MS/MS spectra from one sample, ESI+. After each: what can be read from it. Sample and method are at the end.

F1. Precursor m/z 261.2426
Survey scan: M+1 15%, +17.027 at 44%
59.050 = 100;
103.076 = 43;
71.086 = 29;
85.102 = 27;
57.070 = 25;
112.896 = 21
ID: Likely formula C15H32O3 ([M+H]+, ion C15H33O3+). Likely class: Organooxygen compounds. Observed at 19.2 min. Energy setting: 35.
Annotated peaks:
- m/z 103.076 C5H11O2+
- m/z 85.102 C6H13+
- m/z 71.086 C5H11+
- m/z 59.050 C3H7O+
- m/z 57.070 C4H9+
Possible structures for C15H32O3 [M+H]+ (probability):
- 1-[2-(2-methoxyethoxy)ethoxy]decane, CCCCCCCCCCOCCOCCOC (45%)
- something else (55%)

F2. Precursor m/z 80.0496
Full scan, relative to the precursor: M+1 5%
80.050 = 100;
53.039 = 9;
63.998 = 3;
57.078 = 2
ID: Composition C5H6N+; not identified further. May be an in-source fragment. Observed at 19.2 min. Energy setting: 35.
Annotated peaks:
- m/z 80.050 C5H6N+ (precursor)
- m/z 53.039 C4H5+ (loss of HCN)

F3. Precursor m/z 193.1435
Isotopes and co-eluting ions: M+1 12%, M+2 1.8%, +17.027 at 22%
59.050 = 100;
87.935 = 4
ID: Composition C9H21O4+; not identified further. Observed at 19.2 min. Energy setting: 35.
Annotated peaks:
- m/z 59.050 C3H7O+

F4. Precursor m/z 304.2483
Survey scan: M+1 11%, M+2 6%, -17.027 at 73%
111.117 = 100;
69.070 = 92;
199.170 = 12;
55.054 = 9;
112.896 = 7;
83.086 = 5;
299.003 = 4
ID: Best structure, with high confidence: 2,2,4-Trimethyl-1,3-pentadienol diisobutyrate, CC(C)C(=O)OCC(C)(C)C(OC(=O)C(C)C)C(C)C (C16H30O4, [M+NH4]+). Observed at 19.2 min. Energy setting: 35.
Annotated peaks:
- m/z 199.170 C12H23O2+
- m/z 111.117 C8H15+
- m/z 83.086 C6H11+
- m/z 69.070 C5H9+
- m/z 55.054 C4H7+
Possible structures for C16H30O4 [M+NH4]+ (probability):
- 2,2,4-Trimethyl-1,3-pentadienol diisobutyrate, CC(C)C(=O)OCC(C)(C)C(OC(=O)C(C)C)C(C)C (91%)
- something else (9%)

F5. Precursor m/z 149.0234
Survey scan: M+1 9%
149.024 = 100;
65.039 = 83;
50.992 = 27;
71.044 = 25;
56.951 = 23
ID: Composition C8H5O3+; not identified further. Observed at 19.2 min. Energy setting: 35.
Annotated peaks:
- m/z 149.024 C8H5O3+ (precursor)
- m/z 65.039 C5H5+ (loss of C3O3)

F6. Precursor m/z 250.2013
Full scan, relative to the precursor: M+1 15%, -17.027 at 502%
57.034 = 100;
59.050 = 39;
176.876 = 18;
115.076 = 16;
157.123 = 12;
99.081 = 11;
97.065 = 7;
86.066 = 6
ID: Tentative composition C12H28NO4+. Observed at 19.2 min. Energy setting: 35.
Annotated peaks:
- m/z 157.123 C9H17O2+ (loss of C3H11NO2)
- m/z 115.076 C6H11O2+
- m/z 99.081 C6H11O+
- m/z 97.065 C6H9O+
- m/z 59.050 C3H7O+
- m/z 57.034 C3H5O+

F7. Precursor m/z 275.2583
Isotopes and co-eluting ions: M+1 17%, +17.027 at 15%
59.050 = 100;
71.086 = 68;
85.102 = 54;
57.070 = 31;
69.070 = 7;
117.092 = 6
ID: Likely formula C16H34O3 ([M+H]+, ion C16H35O3+). Observed at 19.2 min. Energy setting: 35.
Annotated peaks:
- m/z 117.092 C6H13O2+
- m/z 85.102 C6H13+
- m/z 71.086 C5H11+
- m/z 69.070 C5H9+
- m/z 59.050 C3H7O+
- m/z 57.070 C4H9+
Possible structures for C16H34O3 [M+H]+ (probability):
- 1-(1-decoxypropan-2-yloxy)propan-2-ol, CCCCCCCCCCOCC(C)OCC(C)O (11%)
- CC(C)CCCC(C)CCOCC(C)OCC(C)O (in silico) (8%)
- something else (81%)

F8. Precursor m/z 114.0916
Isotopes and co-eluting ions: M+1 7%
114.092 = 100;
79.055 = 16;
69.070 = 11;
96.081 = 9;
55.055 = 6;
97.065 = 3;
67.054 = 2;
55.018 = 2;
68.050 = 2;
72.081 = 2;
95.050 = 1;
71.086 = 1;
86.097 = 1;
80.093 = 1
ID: Composition C6H12NO+; not identified further. Observed at 19.2 min. Energy setting: 35.
Annotated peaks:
- m/z 114.092 C6H12NO+ (precursor)
- m/z 97.065 C6H9O+ (loss of NH3)
- m/z 96.081 C6H10N+ (loss of H2O)
- m/z 86.097 C5H12N+ (loss of CO)
- m/z 79.055 C6H7+ (loss of H2O + NH3)
- m/z 72.081 C4H10N+ (loss of C2H2O)
- m/z 71.086 C5H11+ (loss of HNCO)
- m/z 69.070 C5H9+ (loss of CH3NO)
- m/z 68.050 C4H6N+ (loss of C2H6O)
- m/z 67.054 C5H7+ (loss of CH5NO)
- m/z 55.055 C4H7+ (loss of C2H5NO)
- m/z 55.018 C3H3O+ (loss of C3H9N)

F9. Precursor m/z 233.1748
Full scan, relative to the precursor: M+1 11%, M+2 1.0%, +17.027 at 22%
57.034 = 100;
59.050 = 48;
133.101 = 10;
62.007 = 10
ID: Composition C12H25O4+; not identified further. Observed at 19.2 min. Energy setting: 35.
Annotated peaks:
- m/z 133.101 C10H13+
- m/z 59.050 C3H7O+
- m/z 57.034 C3H5O+
Possible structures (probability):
- 3-[3-(3-prop-2-enoxypropoxy)propoxy]propan-1-ol, C=CCOCCCOCCCOCCCO as [M+H]+ (6%)
- Tetrapropylene glycol, CC(O)COC(C)COC(C)COC(C)CO as [M+H-H2O]+ (6%)
- CC=COC(C)COCC(C)OCC(C)O as [M+H]+ (in silico) (4%)
- something else (84%)

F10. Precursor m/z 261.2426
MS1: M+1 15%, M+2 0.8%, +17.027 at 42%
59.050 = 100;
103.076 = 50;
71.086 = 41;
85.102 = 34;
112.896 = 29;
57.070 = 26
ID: Likely formula C15H32O3 ([M+H]+, ion C15H33O3+). Likely class: Organooxygen compounds. Observed at 19.3 min. Energy setting: 35.
Annotated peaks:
- m/z 103.076 C5H11O2+
- m/z 85.102 C6H13+
- m/z 71.086 C5H11+
- m/z 59.050 C3H7O+
- m/z 57.070 C4H9+
Possible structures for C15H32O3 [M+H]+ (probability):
- 1-[2-(2-methoxyethoxy)ethoxy]decane, CCCCCCCCCCOCCOCCOC (45%)
- something else (55%)

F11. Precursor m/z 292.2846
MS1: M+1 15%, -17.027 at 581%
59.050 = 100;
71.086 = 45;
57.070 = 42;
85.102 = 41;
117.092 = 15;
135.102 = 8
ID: Likely formula C16H34O3 ([M+NH4]+, ion C16H38NO3+). Observed at 19.3 min. Energy setting: 35.
Annotated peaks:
- m/z 135.102 C6H15O3+
- m/z 117.092 C6H13O2+
- m/z 85.102 C6H13+
- m/z 71.086 C5H11+
- m/z 59.050 C3H7O+
- m/z 57.070 C4H9+

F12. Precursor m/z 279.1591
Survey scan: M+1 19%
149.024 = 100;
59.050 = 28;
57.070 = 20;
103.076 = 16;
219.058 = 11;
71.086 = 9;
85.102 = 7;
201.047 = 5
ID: Formula only (level 4): C16H22O4, [M+H]+. Observed at 19.3 min. Energy setting: 35.
Annotated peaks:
- m/z 149.024 C8H5O3+
- m/z 103.076 C5H11O2+
- m/z 85.102 C6H13+
- m/z 71.086 C5H11+
- m/z 59.050 C3H7O+
- m/z 57.070 C4H9+

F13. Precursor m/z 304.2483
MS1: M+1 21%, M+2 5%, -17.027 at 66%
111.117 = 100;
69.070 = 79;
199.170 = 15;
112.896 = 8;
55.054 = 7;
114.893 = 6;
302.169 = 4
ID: Best structure, with high confidence: 2,2,4-Trimethyl-1,3-pentadienol diisobutyrate, CC(C)C(=O)OCC(C)(C)C(OC(=O)C(C)C)C(C)C (C16H30O4, [M+NH4]+). Likely class: Carboxylic acids and derivatives. Observed at 19.3 min. Energy setting: 35.
Annotated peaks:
- m/z 199.170 C12H23O2+
- m/z 111.117 C8H15+
- m/z 69.070 C5H9+
- m/z 55.054 C4H7+
Possible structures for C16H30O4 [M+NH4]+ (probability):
- 2,2,4-Trimethyl-1,3-pentadienol diisobutyrate, CC(C)C(=O)OCC(C)(C)C(OC(=O)C(C)C)C(C)C (91%)
- something else (9%)

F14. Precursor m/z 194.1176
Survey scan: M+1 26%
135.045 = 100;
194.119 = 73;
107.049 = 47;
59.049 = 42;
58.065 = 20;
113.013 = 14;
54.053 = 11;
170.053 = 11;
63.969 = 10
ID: Composition C11H16NO2+; not identified further. Observed at 19.3 min. Energy setting: 35.
Annotated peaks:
- m/z 194.119 C11H16NO2+ (precursor)
- m/z 135.045 C8H7O2+ (loss of C3H9N)
- m/z 107.049 C7H7O+ (loss of C4H9NO)
- m/z 59.049 C3H7O+
- m/z 58.065 C3H8N+

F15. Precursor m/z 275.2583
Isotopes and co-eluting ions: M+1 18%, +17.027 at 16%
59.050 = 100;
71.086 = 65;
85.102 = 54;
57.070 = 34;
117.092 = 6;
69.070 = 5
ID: Likely formula C16H34O3 ([M+H]+, ion C16H35O3+). Observed at 19.3 min. Energy setting: 35.
Annotated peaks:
- m/z 117.092 C6H13O2+
- m/z 85.102 C6H13+
- m/z 71.086 C5H11+
- m/z 69.070 C5H9+
- m/z 59.050 C3H7O+
- m/z 57.070 C4H9+
Possible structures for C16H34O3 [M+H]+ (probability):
- 1-(1-decoxypropan-2-yloxy)propan-2-ol, CCCCCCCCCCOCC(C)OCC(C)O (11%)
- CC(C)CCCC(C)CCOCC(C)OCC(C)O (in silico) (8%)
- something else (81%)

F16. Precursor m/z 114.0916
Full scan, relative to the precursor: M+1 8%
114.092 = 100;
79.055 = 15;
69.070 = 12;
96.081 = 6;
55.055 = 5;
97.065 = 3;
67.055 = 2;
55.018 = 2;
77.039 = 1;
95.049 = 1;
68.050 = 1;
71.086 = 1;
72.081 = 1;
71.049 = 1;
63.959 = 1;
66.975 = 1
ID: Composition C6H12NO+; not identified further. Observed at 19.3 min. Energy setting: 35.
Annotated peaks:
- m/z 114.092 C6H12NO+ (precursor)
- m/z 97.065 C6H9O+ (loss of NH3)
- m/z 96.081 C6H10N+ (loss of H2O)
- m/z 79.055 C6H7+ (loss of H2O + NH3)
- m/z 72.081 C4H10N+ (loss of C2H2O)
- m/z 71.086 C5H11+ (loss of HNCO)
- m/z 71.049 C4H7O+ (loss of C2H5N)
- m/z 69.070 C5H9+ (loss of CH3NO)
- m/z 68.050 C4H6N+ (loss of C2H6O)
- m/z 67.055 C5H7+ (loss of CH5NO)
- m/z 55.055 C4H7+ (loss of C2H5NO)
- m/z 55.018 C3H3O+ (loss of C3H9N)

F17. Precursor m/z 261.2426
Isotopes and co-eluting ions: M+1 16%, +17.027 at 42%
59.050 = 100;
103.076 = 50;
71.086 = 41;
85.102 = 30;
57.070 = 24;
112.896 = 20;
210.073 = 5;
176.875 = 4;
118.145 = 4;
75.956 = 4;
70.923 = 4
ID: Likely formula C15H32O3 ([M+H]+, ion C15H33O3+). Likely class: Organooxygen compounds. Observed at 19.3 min. Energy setting: 35.
Annotated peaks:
- m/z 103.076 C5H11O2+
- m/z 85.102 C6H13+
- m/z 71.086 C5H11+
- m/z 59.050 C3H7O+
- m/z 57.070 C4H9+
Possible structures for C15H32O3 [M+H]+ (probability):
- 1-[2-(2-methoxyethoxy)ethoxy]decane, CCCCCCCCCCOCCOCCOC (45%)
- something else (55%)

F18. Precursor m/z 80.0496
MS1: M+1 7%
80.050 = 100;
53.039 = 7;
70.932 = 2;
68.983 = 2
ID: Composition C5H6N+; not identified further. Observed at 19.4 min. Energy setting: 35.
Annotated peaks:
- m/z 80.050 C5H6N+ (precursor)
- m/z 53.039 C4H5+ (loss of HCN)

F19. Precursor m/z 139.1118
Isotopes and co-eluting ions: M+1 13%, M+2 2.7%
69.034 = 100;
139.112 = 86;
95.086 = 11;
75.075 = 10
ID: Composition C9H15O+; not identified further. Observed at 19.4 min. Energy setting: 35.
Annotated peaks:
- m/z 139.112 C9H15O+ (precursor)
- m/z 95.086 C7H11+ (loss of C2H4O)
- m/z 69.034 C4H5O+ (loss of C5H10)

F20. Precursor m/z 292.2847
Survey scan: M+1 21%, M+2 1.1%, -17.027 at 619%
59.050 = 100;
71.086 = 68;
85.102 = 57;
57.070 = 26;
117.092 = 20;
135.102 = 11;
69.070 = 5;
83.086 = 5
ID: Likely formula C16H34O3 ([M+NH4]+, ion C16H38NO3+). Observed at 19.4 min. Energy setting: 35.
Annotated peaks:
- m/z 135.102 C6H15O3+
- m/z 117.092 C6H13O2+
- m/z 85.102 C6H13+
- m/z 83.086 C6H11+
- m/z 71.086 C5H11+
- m/z 69.070 C5H9+
- m/z 59.050 C3H7O+
- m/z 57.070 C4H9+

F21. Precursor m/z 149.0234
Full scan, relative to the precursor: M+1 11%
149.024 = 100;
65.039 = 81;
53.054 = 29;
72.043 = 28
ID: Composition C8H5O3+; not identified further. Observed at 19.4 min. Energy setting: 35.
Annotated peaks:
- m/z 149.024 C8H5O3+ (precursor)
- m/z 65.039 C5H5+ (loss of C3O3)

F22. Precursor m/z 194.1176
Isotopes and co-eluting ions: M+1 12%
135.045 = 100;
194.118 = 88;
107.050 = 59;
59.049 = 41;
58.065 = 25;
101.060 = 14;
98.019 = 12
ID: Composition C11H16NO2+; not identified further. Observed at 19.4 min. Energy setting: 35.
Annotated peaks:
- m/z 194.118 C11H16NO2+ (precursor)
- m/z 135.045 C8H7O2+ (loss of C3H9N)
- m/z 107.050 C7H7O+ (loss of C4H9NO)
- m/z 101.060 C5H9O2+ (loss of C6H7N)
- m/z 59.049 C3H7O+
- m/z 58.065 C3H8N+

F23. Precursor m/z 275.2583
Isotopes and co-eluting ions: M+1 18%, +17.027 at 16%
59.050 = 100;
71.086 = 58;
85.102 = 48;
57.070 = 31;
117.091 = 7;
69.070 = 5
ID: Likely formula C16H34O3 ([M+H]+, ion C16H35O3+). Observed at 19.4 min. Energy setting: 35.
Annotated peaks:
- m/z 117.091 C6H13O2+
- m/z 85.102 C6H13+
- m/z 71.086 C5H11+
- m/z 69.070 C5H9+
- m/z 59.050 C3H7O+
- m/z 57.070 C4H9+
Possible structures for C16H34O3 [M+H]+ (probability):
- 1-(1-decoxypropan-2-yloxy)propan-2-ol, CCCCCCCCCCOCC(C)OCC(C)O (11%)
- CC(C)CCCC(C)CCOCC(C)OCC(C)O (in silico) (8%)
- something else (81%)

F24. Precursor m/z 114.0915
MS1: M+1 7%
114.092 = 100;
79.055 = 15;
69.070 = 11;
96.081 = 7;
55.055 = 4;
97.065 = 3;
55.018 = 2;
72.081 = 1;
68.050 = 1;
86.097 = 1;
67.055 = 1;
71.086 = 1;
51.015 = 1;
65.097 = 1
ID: Composition C6H12NO+; not identified further. Observed at 19.4 min. Energy setting: 35.
Annotated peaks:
- m/z 114.092 C6H12NO+ (precursor)
- m/z 97.065 C6H9O+ (loss of NH3)
- m/z 96.081 C6H10N+ (loss of H2O)
- m/z 86.097 C5H12N+ (loss of CO)
- m/z 79.055 C6H7+ (loss of H2O + NH3)
- m/z 72.081 C4H10N+ (loss of C2H2O)
- m/z 71.086 C5H11+ (loss of HNCO)
- m/z 69.070 C5H9+ (loss of CH3NO)
- m/z 68.050 C4H6N+ (loss of C2H6O)
- m/z 67.055 C5H7+ (loss of CH5NO)
- m/z 55.055 C4H7+ (loss of C2H5NO)
- m/z 55.018 C3H3O+ (loss of C3H9N)

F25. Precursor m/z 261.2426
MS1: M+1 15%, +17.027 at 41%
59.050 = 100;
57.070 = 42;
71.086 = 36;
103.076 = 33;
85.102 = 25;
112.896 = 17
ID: Likely formula C15H32O3 ([M+H]+, ion C15H33O3+). Likely class: Organooxygen compounds. Observed at 19.4 min. Energy setting: 35.
Annotated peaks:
- m/z 103.076 C5H11O2+
- m/z 85.102 C6H13+
- m/z 71.086 C5H11+
- m/z 59.050 C3H7O+
- m/z 57.070 C4H9+
Possible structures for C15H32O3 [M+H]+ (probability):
- 1-[2-(2-methoxyethoxy)ethoxy]decane, CCCCCCCCCCOCCOCCOC (45%)
- something else (55%)

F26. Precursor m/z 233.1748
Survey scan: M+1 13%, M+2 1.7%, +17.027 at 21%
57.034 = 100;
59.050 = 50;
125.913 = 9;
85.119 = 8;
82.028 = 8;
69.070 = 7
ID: Composition C12H25O4+; not identified further. Observed at 19.4 min. Energy setting: 35.
Annotated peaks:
- m/z 69.070 C5H9+
- m/z 59.050 C3H7O+
- m/z 57.034 C3H5O+
Possible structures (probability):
- C=CCOCC(C)OCC(C)OCC(C)O as [M+H]+ (15%)
- Tetrapropylene glycol, CC(O)COC(C)COC(C)COC(C)CO as [M+H-H2O]+ (5%)
- something else (80%)

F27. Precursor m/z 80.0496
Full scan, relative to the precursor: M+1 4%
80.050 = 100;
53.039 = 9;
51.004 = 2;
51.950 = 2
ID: Composition C5H6N+; not identified further. Observed at 19.4 min. Energy setting: 35.
Annotated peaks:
- m/z 80.050 C5H6N+ (precursor)
- m/z 53.039 C4H5+ (loss of HCN)

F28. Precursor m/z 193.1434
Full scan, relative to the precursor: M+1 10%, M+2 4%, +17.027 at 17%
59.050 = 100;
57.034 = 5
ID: Composition C9H21O4+; not identified further. Observed at 19.4 min. Energy setting: 35.
Annotated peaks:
- m/z 59.050 C3H7O+
- m/z 57.034 C3H5O+
Possible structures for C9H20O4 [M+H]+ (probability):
- 2-[2-(2-hydroxypropoxy)propoxy]propan-1-ol, CC(O)COC(C)COC(C)CO (30%)
- CC(CO)OCCCOCCCO (in silico) (4%)
- something else (66%)

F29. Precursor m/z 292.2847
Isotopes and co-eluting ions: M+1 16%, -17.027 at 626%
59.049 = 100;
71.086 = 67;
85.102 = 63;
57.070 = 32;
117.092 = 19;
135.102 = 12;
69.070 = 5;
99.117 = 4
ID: Likely formula C16H34O3 ([M+NH4]+, ion C16H38NO3+). Observed at 19.5 min. Energy setting: 35.
Annotated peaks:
- m/z 135.102 C6H15O3+
- m/z 117.092 C6H13O2+
- m/z 99.117 C7H15+
- m/z 85.102 C6H13+
- m/z 71.086 C5H11+
- m/z 69.070 C5H9+
- m/z 59.049 C3H7O+
- m/z 57.070 C4H9+

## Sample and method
Sample origin: Vibrio cholerae
Instrument: Thermo Fusion Orbitrap
Study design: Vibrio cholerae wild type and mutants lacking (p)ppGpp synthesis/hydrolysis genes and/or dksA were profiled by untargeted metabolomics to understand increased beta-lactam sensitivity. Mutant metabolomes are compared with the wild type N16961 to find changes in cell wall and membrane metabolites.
Material: bacterial cells
Strain: N16961 background
Method: hilic pos
Run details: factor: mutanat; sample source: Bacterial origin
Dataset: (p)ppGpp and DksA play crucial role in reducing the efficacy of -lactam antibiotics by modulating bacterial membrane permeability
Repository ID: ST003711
